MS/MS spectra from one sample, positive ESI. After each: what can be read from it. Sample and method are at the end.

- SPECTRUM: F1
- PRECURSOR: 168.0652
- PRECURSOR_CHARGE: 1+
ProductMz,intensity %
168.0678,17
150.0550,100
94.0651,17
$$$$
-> Likely formula C8H9NO3 ([M+H]+, ion C8H10NO3+). Estimated probability 0.90. tR 3.8 min. Energy setting: 50.
Peaks: 94.0651 C6H8N+ (C2H2O3 lost); 150.0550 C8H8NO2+ (H2O lost)
Structure candidates for C8H9NO3 [M+H]+, most likely first: Pyridoxal, Cc1ncc(CO)c(C=O)c1O (0.29); none of these (0.71)

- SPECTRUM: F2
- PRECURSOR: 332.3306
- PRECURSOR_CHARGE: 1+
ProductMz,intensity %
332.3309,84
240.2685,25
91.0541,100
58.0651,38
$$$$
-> Benzyl-dimethyl-tetradecylammonium, CCCCCCCCCCCCCC[N+](C)(C)Cc1ccccc1 or a close isomer (C23H42N, [M]+). Class: Benzene and substituted derivatives. Estimated probability 0.97. tR 3.8 min. Energy setting: 50.
Peaks: 58.0651 C3H8N+; 91.0541 C7H7+; 240.2685 C16H34N+ (C7H8 lost); 332.3309 C23H42N+ precursor
Structure candidates for C23H42N [M]+, most likely first: Benzyl-dimethyl-tetradecylammonium, CCCCCCCCCCCCCC[N+](C)(C)Cc1ccccc1 (0.97); none of these (0.03)

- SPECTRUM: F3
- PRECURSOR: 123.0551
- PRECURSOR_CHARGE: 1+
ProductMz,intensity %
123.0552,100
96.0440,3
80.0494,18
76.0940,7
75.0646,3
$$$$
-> Likely formula C6H6N2O ([M+H]+, ion C6H7N2O+). Estimated probability 0.98. tR 3.8 min. Energy setting: 50.
Peaks: 80.0494 C5H6N+ (HNCO lost); 96.0440 C5H6NO+ (HCN lost); 123.0552 C6H7N2O+ precursor
Structure candidates for C6H6N2O [M+H]+, most likely first: Nicotinamide, NC(=O)c1cccnc1 (0.30); Isonicotinamide, NC(=O)c1ccncc1 (0.28); none of these (0.42)

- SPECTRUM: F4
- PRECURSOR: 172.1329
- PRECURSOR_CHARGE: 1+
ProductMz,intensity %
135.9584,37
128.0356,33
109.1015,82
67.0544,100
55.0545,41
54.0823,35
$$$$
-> Ion formula C9H18NO2+; adduct and structure open. Estimated probability 1.00. tR 3.8 min. Energy setting: 50.
Peaks: 55.0545 C4H7+; 67.0544 C5H7+; 109.1015 C8H13+ (CH5NO2 lost)

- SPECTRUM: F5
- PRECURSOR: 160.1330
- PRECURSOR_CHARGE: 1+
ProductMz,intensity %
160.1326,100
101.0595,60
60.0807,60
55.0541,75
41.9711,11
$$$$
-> Ion formula C8H18NO2+; adduct and structure open. Estimated probability 1.00. tR 3.8 min. Energy setting: 50.
Peaks: 55.0541 C4H7+; 60.0807 C3H10N+; 101.0595 C5H9O2+ (C3H9N lost); 160.1326 C8H18NO2+ precursor

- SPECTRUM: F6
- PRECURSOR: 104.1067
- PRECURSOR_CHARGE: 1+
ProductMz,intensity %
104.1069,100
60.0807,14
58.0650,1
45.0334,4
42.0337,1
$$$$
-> Ion formula C5H14NO+; adduct and structure open. Estimated probability 1.00. tR 3.8 min. Energy setting: 50.
Peaks: 42.0337 C2H4N+ (C3H10O lost); 45.0334 C2H5O+ (C3H9N lost); 58.0650 C3H8N+ (C2H6O lost); 60.0807 C3H10N+ (C2H4O lost); 104.1069 C5H14NO+ precursor

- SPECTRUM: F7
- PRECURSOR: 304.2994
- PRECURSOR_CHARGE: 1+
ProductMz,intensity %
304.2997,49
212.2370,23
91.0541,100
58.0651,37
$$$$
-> Benzododecinium, CCCCCCCCCCCC[N+](C)(C)Cc1ccccc1 or a close isomer (C21H38N, [M]+). Class: Benzene and substituted derivatives. Estimated probability 0.97. tR 3.8 min. Energy setting: 50.
Peaks: 58.0651 C3H8N+; 91.0541 C7H7+; 212.2370 C14H30N+ (C7H8 lost); 304.2997 C21H38N+ precursor
Structure candidates for C21H38N [M]+, most likely first: Benzododecinium, CCCCCCCCCCCC[N+](C)(C)Cc1ccccc1 (0.97); none of these (0.03)

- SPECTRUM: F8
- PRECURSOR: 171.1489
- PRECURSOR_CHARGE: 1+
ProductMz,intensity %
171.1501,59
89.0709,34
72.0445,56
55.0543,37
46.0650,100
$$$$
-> Likely formula C9H18N2O ([M+H]+, ion C9H19N2O+). Class: Organic carbonic acids and derivatives. Estimated probability 0.99. tR 3.8 min. Energy setting: 50.
Peaks: 46.0650 C2H8N+; 55.0543 C4H7+; 72.0445 C3H6NO+ (C6H13N lost); 89.0709 C3H9N2O+ (C6H10 lost); 171.1501 C9H19N2O+ precursor
Structure candidates for C9H18N2O [M+H]+, most likely first: 3-Cyclohexyl-1,1-dimethylurea, CN(C)C(=O)NC1CCCCC1 (0.19); none of these (0.81)

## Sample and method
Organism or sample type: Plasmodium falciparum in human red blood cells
Mass spectrometer: Thermo Orbitrap Exploris 240
Material: red blood cells
Strain: PfD7-GFP
Time: 12 h
Treatment: vehicle (DMSO)
Health: infected
Run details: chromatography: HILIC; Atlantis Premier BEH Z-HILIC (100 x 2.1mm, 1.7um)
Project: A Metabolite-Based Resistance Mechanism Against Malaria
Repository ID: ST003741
